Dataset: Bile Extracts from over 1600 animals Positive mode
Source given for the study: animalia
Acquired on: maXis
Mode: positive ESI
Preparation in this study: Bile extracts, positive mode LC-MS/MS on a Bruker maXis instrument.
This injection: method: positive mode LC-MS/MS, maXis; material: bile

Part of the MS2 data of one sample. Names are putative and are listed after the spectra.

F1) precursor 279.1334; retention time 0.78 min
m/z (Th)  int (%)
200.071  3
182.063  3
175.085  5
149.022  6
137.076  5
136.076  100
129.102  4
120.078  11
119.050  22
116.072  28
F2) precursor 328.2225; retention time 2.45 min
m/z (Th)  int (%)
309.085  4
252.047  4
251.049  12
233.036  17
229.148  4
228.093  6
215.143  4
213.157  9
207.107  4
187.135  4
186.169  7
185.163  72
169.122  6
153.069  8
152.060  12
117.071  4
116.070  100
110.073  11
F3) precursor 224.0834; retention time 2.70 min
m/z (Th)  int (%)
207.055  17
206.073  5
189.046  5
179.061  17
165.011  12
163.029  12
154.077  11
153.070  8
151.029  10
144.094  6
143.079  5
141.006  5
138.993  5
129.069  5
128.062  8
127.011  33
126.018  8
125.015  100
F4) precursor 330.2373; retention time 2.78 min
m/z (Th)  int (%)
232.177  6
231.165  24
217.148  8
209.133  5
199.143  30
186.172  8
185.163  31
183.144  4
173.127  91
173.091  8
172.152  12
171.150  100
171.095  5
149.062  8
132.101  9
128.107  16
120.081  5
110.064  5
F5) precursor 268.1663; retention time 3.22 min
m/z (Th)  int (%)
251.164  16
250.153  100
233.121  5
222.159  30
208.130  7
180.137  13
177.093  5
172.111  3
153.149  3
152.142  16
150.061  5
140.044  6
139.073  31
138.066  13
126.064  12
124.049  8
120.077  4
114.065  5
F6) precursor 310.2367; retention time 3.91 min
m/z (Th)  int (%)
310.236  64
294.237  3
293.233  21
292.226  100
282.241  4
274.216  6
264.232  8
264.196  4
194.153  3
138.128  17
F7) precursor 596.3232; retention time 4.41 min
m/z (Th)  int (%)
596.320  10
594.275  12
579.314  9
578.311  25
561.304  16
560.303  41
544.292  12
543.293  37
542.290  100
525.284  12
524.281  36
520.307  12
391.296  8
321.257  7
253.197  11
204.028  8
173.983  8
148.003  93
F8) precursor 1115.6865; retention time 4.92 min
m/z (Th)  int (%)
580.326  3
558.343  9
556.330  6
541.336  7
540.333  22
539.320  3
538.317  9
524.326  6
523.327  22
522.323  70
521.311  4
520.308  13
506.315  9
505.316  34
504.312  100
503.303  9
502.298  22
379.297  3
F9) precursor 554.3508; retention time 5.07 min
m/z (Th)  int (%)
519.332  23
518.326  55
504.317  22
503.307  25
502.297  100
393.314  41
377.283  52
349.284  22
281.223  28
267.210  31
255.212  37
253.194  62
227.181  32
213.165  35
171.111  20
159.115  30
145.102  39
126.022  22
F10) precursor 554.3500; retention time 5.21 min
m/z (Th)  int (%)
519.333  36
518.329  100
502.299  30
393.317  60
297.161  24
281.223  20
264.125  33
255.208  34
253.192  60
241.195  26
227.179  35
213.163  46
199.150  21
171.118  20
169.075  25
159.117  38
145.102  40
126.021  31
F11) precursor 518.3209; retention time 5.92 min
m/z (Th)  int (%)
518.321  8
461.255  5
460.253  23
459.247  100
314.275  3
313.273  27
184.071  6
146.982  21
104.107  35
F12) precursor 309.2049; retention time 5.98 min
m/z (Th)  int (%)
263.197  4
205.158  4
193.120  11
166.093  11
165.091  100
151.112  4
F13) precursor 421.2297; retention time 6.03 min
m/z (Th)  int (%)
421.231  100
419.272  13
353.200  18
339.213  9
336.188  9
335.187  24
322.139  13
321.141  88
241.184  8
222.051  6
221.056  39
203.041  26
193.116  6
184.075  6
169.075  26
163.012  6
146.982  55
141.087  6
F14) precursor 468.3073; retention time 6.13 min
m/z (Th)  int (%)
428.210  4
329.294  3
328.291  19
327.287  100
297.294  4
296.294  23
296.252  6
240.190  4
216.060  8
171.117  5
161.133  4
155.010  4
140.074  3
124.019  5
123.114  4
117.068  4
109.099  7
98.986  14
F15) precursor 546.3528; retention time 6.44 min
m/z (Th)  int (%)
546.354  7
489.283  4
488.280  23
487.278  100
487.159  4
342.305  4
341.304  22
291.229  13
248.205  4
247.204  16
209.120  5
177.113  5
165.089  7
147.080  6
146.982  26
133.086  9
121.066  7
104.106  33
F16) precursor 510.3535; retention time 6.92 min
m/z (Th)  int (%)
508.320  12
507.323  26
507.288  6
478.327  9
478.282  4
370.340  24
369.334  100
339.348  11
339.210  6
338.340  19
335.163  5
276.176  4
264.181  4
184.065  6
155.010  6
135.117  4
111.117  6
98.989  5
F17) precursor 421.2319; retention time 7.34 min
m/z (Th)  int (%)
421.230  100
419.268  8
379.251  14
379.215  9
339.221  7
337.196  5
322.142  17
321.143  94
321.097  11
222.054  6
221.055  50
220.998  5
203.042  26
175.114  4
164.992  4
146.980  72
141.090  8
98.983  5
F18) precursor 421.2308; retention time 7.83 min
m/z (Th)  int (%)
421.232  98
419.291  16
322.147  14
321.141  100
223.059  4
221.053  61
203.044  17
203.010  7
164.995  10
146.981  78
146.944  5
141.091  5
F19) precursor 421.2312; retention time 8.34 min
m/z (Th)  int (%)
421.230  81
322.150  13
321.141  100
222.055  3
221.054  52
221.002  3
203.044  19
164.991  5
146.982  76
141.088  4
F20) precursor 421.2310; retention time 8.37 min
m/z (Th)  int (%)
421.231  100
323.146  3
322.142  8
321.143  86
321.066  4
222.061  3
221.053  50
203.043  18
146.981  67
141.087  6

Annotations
F1 (279.1334): C14H18N2O4, [M+H]+: tyrosyl-proline or an isomer (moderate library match). NC(Cc1ccc(O)cc1)C(=O)N1CCCC1C(=O)O. Belongs to Carboxylic acids and derivatives.
Assigned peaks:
- 149.022: C8H5O3+
- 136.076: C8H10NO+
F2 (328.2225): C16H30N3O4+; most likely C16H29N3O4 as [M+H]+. No structure assigned. Class: Carboxylic acids and derivatives.
Possible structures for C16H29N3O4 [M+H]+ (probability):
- Ile-Val-Pro, CCC(C)C(N)C(=O)NC(C(=O)N1CCCC1C(=O)O)C(C)C, p=0.22
- Leu-Val-Pro, CC(C)CC(N)C(=O)NC(C(=O)N1CCCC1C(=O)O)C(C)C, p=0.14
- Val-Leu-Pro, CC(C)CC(NC(=O)C(N)C(C)C)C(=O)N1CCCC1C(=O)O, p=0.13
- Val-Ile-Pro, CCC(C)C(NC(=O)C(N)C(C)C)C(=O)N1CCCC1C(=O)O, p=0.12
- none of these, p=0.39
Assigned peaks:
- 185.163: C10H21N2O+
- 169.122: C10H17O2+
- 153.069: C12H9+
- 116.070: C5H10NO2+
F3 (224.0834): Composition C12H15ClNO+; not identified further. Class: Benzene and substituted derivatives.
Assigned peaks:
- 206.073: C12H13ClN+ loss of H2O
- 189.046: C12H10Cl+ loss of H2O + NH3
- 179.061: C11H12Cl+ loss of CH3NO
- 163.029: C10H8Cl+ loss of C2H7NO
- 151.029: C9H8Cl+ loss of C3H7NO
- 138.993: C7H4ClO+ loss of C5H11N
- 129.069: C10H9+ loss of C2H6ClNO
- 125.015: C7H6Cl+ loss of C5H9NO
F4 (330.2373): C16H32N3O4+; most likely C16H31N3O4 as [M+H]+. No structure assigned.
Possible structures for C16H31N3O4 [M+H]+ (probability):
- Val-Val-Ile, CCC(C)C(NC(=O)C(NC(=O)C(N)C(C)C)C(C)C)C(=O)O, p=0.35
- COC(=O)C(NC(=O)C(NC(=O)C(N)C(C)C)C(C)C)C(C)C, p=0.10
- none of these, p=0.55
Assigned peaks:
- 199.143: C10H19N2O2+
- 185.163: C10H21N2O+
- 173.127: C8H17N2O2+
- 173.091: C7H13N2O3+
- 171.150: C9H19N2O+
- 132.101: C6H14NO2+
- 128.107: C7H14NO+
- 120.081: C8H10N+
F5 (268.1663): C13H22N3O3+; most likely C13H21N3O3 as [M+H]+. No structure assigned. Class: Carboxylic acids and derivatives.
Assigned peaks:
- 250.153: C13H20N3O2+ loss of H2O
- 222.159: C12H20N3O+ loss of CH2O2
- 180.137: C11H18NO+ loss of C2H4N2O2
- 152.142: C10H18N+
- 140.044: C5H6N3O2+
- 138.066: C6H8N3O+
- 126.064: C5H8N3O+
- 124.049: C5H6N3O+
- 114.065: C4H8N3O+
F6 (310.2367): Composition C18H32NO3+; not identified further.
Assigned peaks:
- 310.236: C18H32NO3+ (precursor)
- 292.226: C18H30NO2+ loss of H2O
- 274.216: C18H28NO+ loss of 2 H2O
- 264.232: C17H30NO+ loss of CH2O2
- 264.196: C16H26NO2+ loss of C2H6O
- 138.128: C9H16N+
F7 (596.3232): Level 2: C29H51NO8S | [M+Na]+ | CC(CCC(O)C(C)C(=O)NCCS(=O)(=O)O)C1CCC2C3C(O)CC4CC(O)CCC4(C)C3CC(O)C12C.
Assigned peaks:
- 596.320: C29H51NNaO8S+ (precursor)
- 578.311: C29H49NNaO7S+ loss of H2O
- 173.983: C3H5NNaO4S+
F8 (1115.6865): Composition C58H103N2O14S2+; not identified further. Class: Steroids and steroid derivatives.
Possible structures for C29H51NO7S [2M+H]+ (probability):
- CC(CCCC(C)C1CCC2C3C(O)CC4CC(O)CCC4(C)C3CC(O)C12C)C(=O)NCCS(=O)(=O)O, p=0.30
- CC(CCCC(C)C1CCC2C3C(O)CC4CC(O)CC(O)C4(C)C3CCC12C)C(=O)NCCS(=O)(=O)O, p=0.04
- none of these, p=0.66
F9 (554.3508): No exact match. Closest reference: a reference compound, CC(CCC(O)C(C)C(=O)NCCS(=O)(=O)O)C1CCC2C3C(O)CC4CC(O)CCC4(C)C3CC(O)C12C ([M+H-H2O]+ 556.3303), shifted by -1.9793 (+CH2 -O). Ion formula C30H52NO6S+. The formula is firmer than the structure.
Assigned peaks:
- 518.326: C30H48NO4S+ loss of 2 H2O
- 502.297: C29H44NO4S+ loss of CH8O2
- 393.314: C28H41O+
- 267.210: C20H27+
- 255.212: C16H31S+
- 253.194: C19H25+
- 227.181: C14H27S+
- 213.165: C13H25S+
- 159.115: C12H15+
- 126.022: C2H8NO3S+
F10 (554.3500): Composition C30H52NO6S+; not identified further. Class: Steroids and steroid derivatives.
Assigned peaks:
- 518.329: C30H48NO4S+ loss of 2 H2O
- 502.299: C29H44NO4S+ loss of CH8O2
- 297.161: C23H21+
- 264.125: C11H22NO4S+
- 253.192: C19H25+
- 241.195: C18H25+
- 227.179: C17H23+
- 213.163: C16H21+
- 199.150: C12H23S+
- 171.118: C10H19S+
- 159.117: C12H15+
- 145.102: C11H13+
- 126.021: C2H8NO3S+
F11 (518.3209): Lipid LPC 16:0 (C24H50NO7P, [M+Na]+); chains and positions are not fixed.
Assigned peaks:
- 518.321: C24H50NNaO7P+ (precursor)
- 459.247: C21H41NaO7P+ loss of C3H9N
- 313.273: C19H37O3+
- 146.982: C2H5NaO4P+
- 104.107: C5H14NO+
F12 (309.2049): Composition C18H29O4+; not identified further.
Assigned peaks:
- 263.197: C17H27O2+ loss of CH2O2
- 193.120: C12H17O2+
- 165.091: C10H13O2+
- 151.112: C10H15O+
F13 (421.2297): Formula C18H39O7P, ion [M+Na]+. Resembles Tri(butoxyethyl)phosphate (C(CC)COCCOP(=O)(OCCOCCCC)OCCOCCCC) but not peak for peak; possibly an isomer. Compound class: Organic acids and derivatives > Organic phosphoric acids and derivatives.
Assigned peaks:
- 421.231: C18H39NaO7P+ (precursor)
- 321.141: C12H27NaO6P+
- 146.982: C2H5NaO4P+
- 141.087: C6H14NaO2+
F14 (468.3073): lysophosphatidylethanolamine; LPE 17:0; C22H46NO7P; [M+H]+. Branching and the place of the chain on the backbone are not determined.
Assigned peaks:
- 327.287: C20H39O3+
- 296.294: C19H38NO+
- 171.117: C13H15+
- 161.133: C12H17+
F15 (546.3528): Level 3: C26H54NO7P | [M+Na]+ | LPC 18:0 or isomer. Class: lysophosphatidylcholine.
Assigned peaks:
- 546.354: C26H54NNaO7P+ (precursor)
- 487.278: C23H45NaO7P+ loss of C3H9N
- 341.304: C21H41O3+
- 146.982: C2H5NaO4P+
- 104.106: C5H14NO+
F16 (510.3535): LPE 20:0, C25H52NO7P, [M+H]+; lysophosphatidylethanolamine by its class-specific fragments.
Assigned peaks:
- 478.327: C24H49NO6P+ loss of CH4O
- 369.334: C23H45O3+
- 338.340: C22H44NO+
- 155.010: C3H8O5P+
- 111.117: C8H15+
F17 (421.2319): C18H39NaO7P+; most likely C18H39O7P as [M+Na]+. No structure assigned. Class: Organic phosphoric acids and derivatives.
Possible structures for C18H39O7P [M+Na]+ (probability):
- Tri(butoxyethyl)phosphate, CCCCOCCOP(=O)(OCCOCCCC)OCCOCCCC, p=0.16
- none of these, p=0.84
Assigned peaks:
- 421.230: C18H39NaO7P+ (precursor)
- 321.143: C12H27NaO6P+
- 164.992: C2H7NaO5P+
- 146.980: C2H5NaO4P+
- 141.090: C8H13O2+
F18 (421.2308): C18H39NaO7P+; most likely C18H39O7P as [M+Na]+. No structure assigned. Class: Organic phosphoric acids and derivatives.
Possible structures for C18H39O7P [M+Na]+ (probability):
- Tri(butoxyethyl)phosphate, CCCCOCCOP(=O)(OCCOCCCC)OCCOCCCC, p=0.17
- none of these, p=0.83
Assigned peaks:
- 421.232: C18H39NaO7P+ (precursor)
- 321.141: C12H27NaO6P+
- 221.053: C6H15NaO5P+
- 203.044: C6H13NaO4P+
- 146.981: C2H5NaO4P+
- 141.091: C8H13O2+
F19 (421.2312): C18H39NaO7P+; most likely C18H39O7P as [M+Na]+. No structure assigned. Class: Organic phosphoric acids and derivatives.
Possible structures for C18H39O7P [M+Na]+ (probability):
- Tri(butoxyethyl)phosphate, CCCCOCCOP(=O)(OCCOCCCC)OCCOCCCC, p=0.17
- none of these, p=0.83
Assigned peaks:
- 421.230: C18H39NaO7P+ (precursor)
- 321.141: C12H27NaO6P+
- 221.054: C6H15NaO5P+
- 203.044: C6H13NaO4P+
- 164.991: C2H7NaO5P+
- 146.982: C2H5NaO4P+
F20 (421.2310): C18H39NaO7P+; most likely C18H39O7P as [M+Na]+. No structure assigned. Class: Organic phosphoric acids and derivatives.
Possible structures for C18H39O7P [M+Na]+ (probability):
- Tri(butoxyethyl)phosphate, CCCCOCCOP(=O)(OCCOCCCC)OCCOCCCC, p=0.17
- none of these, p=0.83
Assigned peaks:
- 421.231: C18H39NaO7P+ (precursor)
- 321.143: C12H27NaO6P+
- 221.053: C6H15NaO5P+
- 203.043: C6H13NaO4P+
- 146.981: C2H5NaO4P+
- 141.087: C6H14NaO2+
